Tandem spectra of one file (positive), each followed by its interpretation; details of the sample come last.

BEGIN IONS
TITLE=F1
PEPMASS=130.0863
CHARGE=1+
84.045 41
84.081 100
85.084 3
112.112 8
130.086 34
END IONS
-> Composition C6H12NO2+; not identified further. Class: Carboxylic acids and derivatives. Retention time: 0.2 min.
Fragment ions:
m/z 84.045 C4H6NO+ loss of C2H6O
m/z 84.081 C5H10N+ loss of CH2O2
m/z 130.086 precursor

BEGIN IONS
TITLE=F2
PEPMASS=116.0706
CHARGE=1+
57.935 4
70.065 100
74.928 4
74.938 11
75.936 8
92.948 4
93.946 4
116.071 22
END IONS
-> Composition C5H10NO2+; not identified further. Class: Carboxylic acids and derivatives. Possibly formed in the source. Retention time: 0.2 min.
Fragment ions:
m/z 70.065 C4H8N+ loss of CH2O2
m/z 116.071 precursor

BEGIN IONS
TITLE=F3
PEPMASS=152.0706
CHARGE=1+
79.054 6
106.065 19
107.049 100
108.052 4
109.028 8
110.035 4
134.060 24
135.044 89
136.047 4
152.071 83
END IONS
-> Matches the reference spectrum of Norepinephrine. Formula C8H11NO3, ion [M+H-H2O]+, structure C(O)(CN)c1ccc(O)c(O)c1. Isomers are not excluded. (Benzenoids / Phenols). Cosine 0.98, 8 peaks. Retention time: 0.3 min.
Fragment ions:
m/z 79.054 C6H7+ loss of C2H3NO2
m/z 106.065 C7H8N+ loss of CH2O2
m/z 107.049 C7H7O+ loss of CH3NO
m/z 109.028 C6H5O2+ loss of C2H5N
m/z 134.060 C8H8NO+ loss of H2O
m/z 135.044 C8H7O2+ loss of NH3
m/z 152.071 precursor

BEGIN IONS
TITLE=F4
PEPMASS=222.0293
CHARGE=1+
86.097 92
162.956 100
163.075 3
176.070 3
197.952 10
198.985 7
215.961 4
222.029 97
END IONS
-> [M+K]+ of C5H14NO4P: Phosphocholine, C[N+](C)(C)CCOP(=O)([O-])O. Retention time: 0.3 min.
Fragment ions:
m/z 86.097 C5H12N+
m/z 162.956 C2H5KO4P+ loss of C3H9N
m/z 222.029 precursor
Chance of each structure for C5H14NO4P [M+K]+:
Phosphocholine, C[N+](C)(C)CCOP(=O)([O-])O (90%)
something else (10%)

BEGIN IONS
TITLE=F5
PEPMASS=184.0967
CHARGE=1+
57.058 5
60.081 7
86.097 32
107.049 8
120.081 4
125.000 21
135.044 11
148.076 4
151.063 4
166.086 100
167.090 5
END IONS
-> Level 3: C9H13NO3 | [M+H]+ | Epinephrine or isomer | CNCC(O)c1ccc(O)c(O)c1. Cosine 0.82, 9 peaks. Retention time: 0.4 min.
Fragment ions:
m/z 107.049 C7H7O+ loss of C2H7NO2
m/z 120.081 C8H10N+ loss of CH2O2 + H2O
m/z 135.044 C8H7O2+ loss of CH7NO
m/z 148.076 C9H10NO+ loss of 2 H2O
m/z 166.086 C9H12NO2+ loss of H2O

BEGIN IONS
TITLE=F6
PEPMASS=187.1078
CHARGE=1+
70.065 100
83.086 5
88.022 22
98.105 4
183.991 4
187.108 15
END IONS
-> Likely formula C8H14N2O3 ([M+H]+, ion C8H15N2O3+). Retention time: 2.2 min.
Fragment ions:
m/z 70.065 C4H8N+
m/z 83.086 C6H11+
m/z 187.108 precursor
Chance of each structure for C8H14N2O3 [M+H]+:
H-pro-ala-oh, CC(NC(=O)C1CCCN1)C(=O)O (41%)
something else (59%)

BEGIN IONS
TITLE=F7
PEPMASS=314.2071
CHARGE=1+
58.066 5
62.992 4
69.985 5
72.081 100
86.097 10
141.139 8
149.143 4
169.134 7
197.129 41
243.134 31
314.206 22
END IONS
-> Composition C15H28N3O4+; not identified further. Retention time: 2.4 min.
Fragment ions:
m/z 58.066 C3H8N+
m/z 72.081 C4H10N+
m/z 86.097 C5H12N+
m/z 141.139 C8H17N2+
m/z 169.134 C9H17N2O+
m/z 197.129 C10H17N2O2+
m/z 243.134 C11H19N2O4+ loss of C4H9N
m/z 314.206 precursor

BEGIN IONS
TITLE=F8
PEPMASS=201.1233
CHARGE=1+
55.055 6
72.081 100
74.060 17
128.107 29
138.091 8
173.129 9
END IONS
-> Composition C9H17N2O3+; not identified further. Class: Carboxylic acids and derivatives. Retention time: 2.4 min.
Fragment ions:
m/z 55.055 C4H7+
m/z 72.081 C4H10N+
m/z 74.060 C3H8NO+
m/z 128.107 C7H14NO+ loss of C2H3NO2
m/z 138.091 C8H12NO+ loss of CH5NO2
m/z 173.129 C8H17N2O2+ loss of CO
Chance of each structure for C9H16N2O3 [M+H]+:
3-[(1R)-1-hydroxyethyl]-6-propan-2-ylpiperazine-2,5-dione, CC(C)C1NC(=O)C(C(C)O)NC1=O (18%)
something else (82%)

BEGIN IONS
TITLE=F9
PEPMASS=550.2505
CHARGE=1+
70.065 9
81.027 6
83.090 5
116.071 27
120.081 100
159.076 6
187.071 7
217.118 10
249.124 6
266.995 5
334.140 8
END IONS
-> Likely formula C25H35N5O9 ([M+H]+, ion C25H36N5O9+). Retention time: 2.6 min.
Fragment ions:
m/z 70.065 C4H8N+
m/z 116.071 C5H10NO2+
m/z 120.081 C8H10N+
m/z 159.076 C6H11N2O3+
m/z 187.071 C7H11N2O4+
m/z 217.118 C9H17N2O4+
m/z 249.124 C13H17N2O3+
m/z 334.140 C16H20N3O5+

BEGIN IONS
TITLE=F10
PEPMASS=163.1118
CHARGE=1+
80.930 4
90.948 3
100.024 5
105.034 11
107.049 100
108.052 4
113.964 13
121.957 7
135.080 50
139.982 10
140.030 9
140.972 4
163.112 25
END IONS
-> Composition C11H15O+; not identified further. Retention time: 4.4 min.
Fragment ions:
m/z 105.034 C7H5O+ loss of C4H10
m/z 107.049 C7H7O+ loss of C4H8
m/z 135.080 C9H11O+ loss of C2H4
m/z 163.112 precursor

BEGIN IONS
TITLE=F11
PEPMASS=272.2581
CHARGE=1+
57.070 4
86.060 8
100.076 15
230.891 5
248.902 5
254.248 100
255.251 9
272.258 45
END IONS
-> Likely formula C16H33NO2 ([M+H]+, ion C16H34NO2+). Retention time: 5.1 min.
Fragment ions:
m/z 86.060 C4H8NO+
m/z 100.076 C5H10NO+
m/z 254.248 C16H32NO+ loss of H2O
m/z 272.258 precursor
Chance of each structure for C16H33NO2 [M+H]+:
CCCCCCCCCCCCN1CCOC(O)C1 (in silico) (11%)
something else (89%)

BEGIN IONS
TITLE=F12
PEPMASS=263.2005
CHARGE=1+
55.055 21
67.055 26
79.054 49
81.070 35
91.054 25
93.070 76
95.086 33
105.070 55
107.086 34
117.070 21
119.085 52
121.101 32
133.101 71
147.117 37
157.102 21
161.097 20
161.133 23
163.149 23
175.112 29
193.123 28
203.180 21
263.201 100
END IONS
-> Composition C17H27O2+; not identified further. Retention time: 5.8 min.
Fragment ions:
m/z 55.055 C4H7+
m/z 67.055 C5H7+
m/z 79.054 C6H7+
m/z 81.070 C6H9+
m/z 91.054 C7H7+
m/z 93.070 C7H9+
m/z 95.086 C7H11+
m/z 105.070 C8H9+
m/z 107.086 C8H11+
m/z 117.070 C9H9+
m/z 119.085 C9H11+
m/z 121.101 C9H13+
m/z 133.101 C10H13+
m/z 147.117 C11H15+
m/z 161.097 C11H13O+
m/z 161.133 C12H17+
m/z 163.149 C12H19+
m/z 175.112 C12H15O+ loss of C5H12O
m/z 193.123 C12H17O2+ loss of C5H10
m/z 203.180 C15H23+ loss of C2H4O2
m/z 263.201 precursor

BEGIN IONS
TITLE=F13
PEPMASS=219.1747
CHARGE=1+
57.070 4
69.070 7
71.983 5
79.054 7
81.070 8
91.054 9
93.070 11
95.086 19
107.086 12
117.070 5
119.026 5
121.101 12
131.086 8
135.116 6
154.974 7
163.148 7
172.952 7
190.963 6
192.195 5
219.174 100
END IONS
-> Composition C15H23O+; not identified further. Retention time: 6.2 min.
Fragment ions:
m/z 57.070 C4H9+
m/z 69.070 C5H9+
m/z 79.054 C6H7+
m/z 81.070 C6H9+
m/z 91.054 C7H7+
m/z 93.070 C7H9+
m/z 95.086 C7H11+
m/z 107.086 C8H11+
m/z 117.070 C9H9+
m/z 121.101 C9H13+ loss of C6H10O
m/z 131.086 C10H11+ loss of C5H12O
m/z 163.148 C12H19+ loss of C3H4O
m/z 219.174 precursor
Chance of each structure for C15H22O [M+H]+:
beta-Sinensal, C=CC(=C)CCC=C(C)CCC=C(C)C=O (14%)
CC1CCCC(C)(C)C2=CC(C=O)=CCC21 (4%)
something else (82%)

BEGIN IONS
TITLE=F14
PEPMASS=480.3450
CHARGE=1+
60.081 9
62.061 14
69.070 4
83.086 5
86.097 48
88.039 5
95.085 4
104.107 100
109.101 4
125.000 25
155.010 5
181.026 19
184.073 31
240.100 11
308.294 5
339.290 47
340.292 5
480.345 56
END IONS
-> Likely formula C24H50NO6P ([M+H]+, ion C24H51NO6P+). Class: Glycerophospholipids. Retention time: 6.4 min.
Fragment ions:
m/z 60.081 C3H10N+
m/z 62.061 C2H8NO+
m/z 69.070 C5H9+
m/z 83.086 C6H11+
m/z 86.097 C5H12N+
m/z 88.039 C3H6NO2+
m/z 95.085 C7H11+
m/z 104.107 C5H14NO+
m/z 109.101 C8H13+
m/z 125.000 C2H6O4P+
m/z 155.010 C3H8O5P+
m/z 181.026 C5H10O5P+
m/z 184.073 C5H15NO4P+
m/z 240.100 C8H19NO5P+
m/z 339.290 C21H39O3+
m/z 480.345 precursor

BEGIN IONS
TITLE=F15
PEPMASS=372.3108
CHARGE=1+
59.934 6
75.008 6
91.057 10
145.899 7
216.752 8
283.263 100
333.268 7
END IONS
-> Composition C21H42NO4+; not identified further. Retention time: 6.8 min.
Fragment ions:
m/z 75.008 C2H3O3+
m/z 283.263 C18H35O2+ loss of C3H7NO2

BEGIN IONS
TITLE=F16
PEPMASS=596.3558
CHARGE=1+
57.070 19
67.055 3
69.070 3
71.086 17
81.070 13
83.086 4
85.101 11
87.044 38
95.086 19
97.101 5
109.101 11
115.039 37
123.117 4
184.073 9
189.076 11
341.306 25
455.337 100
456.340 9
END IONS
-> Composition C28H55NO10P+; not identified further. Class: Glycerophospholipids. Retention time: 7.0 min.
Fragment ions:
m/z 57.070 C4H9+
m/z 71.086 C5H11+
m/z 81.070 C6H9+
m/z 83.086 C6H11+
m/z 85.101 C6H13+
m/z 87.044 C4H7O2+
m/z 95.086 C7H11+
m/z 97.101 C7H13+
m/z 109.101 C8H13+
m/z 115.039 C5H7O3+
m/z 123.117 C9H15+
m/z 184.073 C5H15NO4P+
m/z 189.076 C8H13O5+
m/z 341.306 C21H41O3+
m/z 455.337 C26H47O6+

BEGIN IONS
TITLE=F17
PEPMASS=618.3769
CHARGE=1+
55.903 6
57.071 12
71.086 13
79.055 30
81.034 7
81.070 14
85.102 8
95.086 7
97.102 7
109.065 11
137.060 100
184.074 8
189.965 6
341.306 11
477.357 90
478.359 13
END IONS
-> Composition C31H57NO9P+; not identified further. Class: Glycerophospholipids. Retention time: 7.1 min.
Fragment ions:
m/z 57.071 C4H9+
m/z 71.086 C5H11+
m/z 79.055 C6H7+
m/z 81.034 C5H5O+
m/z 81.070 C6H9+
m/z 85.102 C6H13+
m/z 95.086 C7H11+
m/z 97.102 C7H13+
m/z 109.065 C7H9O+
m/z 137.060 C8H9O2+
m/z 184.074 C5H15NO4P+
m/z 341.306 C21H41O3+
m/z 477.357 C29H49O5+

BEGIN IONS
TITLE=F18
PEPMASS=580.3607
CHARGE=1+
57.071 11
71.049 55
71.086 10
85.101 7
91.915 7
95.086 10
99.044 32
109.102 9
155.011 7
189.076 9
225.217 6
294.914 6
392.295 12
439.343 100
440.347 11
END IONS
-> Composition C28H55NO9P+; not identified further. Class: Glycerophospholipids. Retention time: 7.1 min.
Fragment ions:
m/z 57.071 C4H9+
m/z 71.049 C4H7O+
m/z 71.086 C5H11+
m/z 85.101 C6H13+
m/z 95.086 C7H11+
m/z 99.044 C5H7O2+
m/z 109.102 C8H13+
m/z 155.011 C3H8O5P+
m/z 189.076 C8H13O5+
m/z 439.343 C26H47O5+

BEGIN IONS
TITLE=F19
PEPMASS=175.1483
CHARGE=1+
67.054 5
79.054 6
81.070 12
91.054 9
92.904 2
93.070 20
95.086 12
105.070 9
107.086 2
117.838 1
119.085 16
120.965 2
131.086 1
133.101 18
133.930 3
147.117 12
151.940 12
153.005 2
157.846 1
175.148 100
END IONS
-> Composition C13H19+; not identified further. Retention time: 7.4 min.
Fragment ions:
m/z 67.054 C5H7+
m/z 79.054 C6H7+ loss of C7H12
m/z 81.070 C6H9+ loss of C7H10
m/z 91.054 C7H7+ loss of C6H12
m/z 93.070 C7H9+ loss of C6H10
m/z 95.086 C7H11+ loss of C6H8
m/z 105.070 C8H9+ loss of C5H10
m/z 107.086 C8H11+ loss of C5H8
m/z 119.085 C9H11+ loss of C4H8
m/z 131.086 C10H11+ loss of C3H8
m/z 133.101 C10H13+ loss of C3H6
m/z 147.117 C11H15+ loss of C2H4
m/z 175.148 precursor

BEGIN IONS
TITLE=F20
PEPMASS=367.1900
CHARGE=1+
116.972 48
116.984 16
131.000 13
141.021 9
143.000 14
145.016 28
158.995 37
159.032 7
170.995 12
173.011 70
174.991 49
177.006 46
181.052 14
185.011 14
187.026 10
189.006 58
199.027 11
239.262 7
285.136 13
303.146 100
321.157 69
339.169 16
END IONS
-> No annotation. Retention time: 7.5 min.

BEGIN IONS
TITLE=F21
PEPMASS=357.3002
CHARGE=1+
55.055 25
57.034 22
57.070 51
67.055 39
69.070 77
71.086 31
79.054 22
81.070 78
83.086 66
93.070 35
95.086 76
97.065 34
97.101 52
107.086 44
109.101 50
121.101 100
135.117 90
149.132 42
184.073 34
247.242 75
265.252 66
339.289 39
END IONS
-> Lipid MG 18:1 (C21H40O4, [M+H]+), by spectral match. The chain is known only by its carbons and double bonds. Retention time: 7.8 min.
Fragment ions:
m/z 55.055 C4H7+
m/z 57.034 C3H5O+
m/z 57.070 C4H9+
m/z 67.055 C5H7+
m/z 69.070 C5H9+
m/z 71.086 C5H11+
m/z 79.054 C6H7+
m/z 81.070 C6H9+
m/z 83.086 C6H11+
m/z 93.070 C7H9+
m/z 95.086 C7H11+
m/z 97.065 C6H9O+
m/z 97.101 C7H13+
m/z 107.086 C8H11+
m/z 109.101 C8H13+
m/z 121.101 C9H13+
m/z 135.117 C10H15+
m/z 149.132 C11H17+
m/z 247.242 C18H31+
m/z 265.252 C18H33O+ loss of C3H8O3
m/z 339.289 C21H39O3+ loss of H2O

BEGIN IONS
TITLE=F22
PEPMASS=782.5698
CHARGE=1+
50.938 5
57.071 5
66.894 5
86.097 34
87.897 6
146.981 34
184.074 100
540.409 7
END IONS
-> Composition C42H82NNaO8P+; not identified further. Class: Glycerophospholipids. Retention time: 8.2 min.
Fragment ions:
m/z 57.071 C4H9+
m/z 86.097 C5H12N+
m/z 146.981 C2H5NaO4P+

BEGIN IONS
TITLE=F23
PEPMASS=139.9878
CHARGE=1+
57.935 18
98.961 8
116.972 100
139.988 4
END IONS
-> No confident match or formula. Retention time: 8.6 min.

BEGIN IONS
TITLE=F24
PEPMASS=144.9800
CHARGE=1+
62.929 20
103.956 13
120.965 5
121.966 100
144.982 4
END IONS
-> No confident match or formula. Retention time: 9.1 min.

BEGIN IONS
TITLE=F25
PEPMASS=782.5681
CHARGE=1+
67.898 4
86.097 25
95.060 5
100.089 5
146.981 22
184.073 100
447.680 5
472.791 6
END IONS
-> Composition C42H82NNaO8P+; not identified further. Class: Glycerophospholipids. Retention time: 9.2 min.
Fragment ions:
m/z 86.097 C5H12N+
m/z 146.981 C2H5NaO4P+

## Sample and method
Organism: Mus musculus
Mass spectrometer: Q Exactive
Sex: female
Material: adrenal gland
Method: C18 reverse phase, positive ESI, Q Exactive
Extract: methanol-water (1:1)
Dataset: ABX 3D Mouse Plates 17-21
Accession: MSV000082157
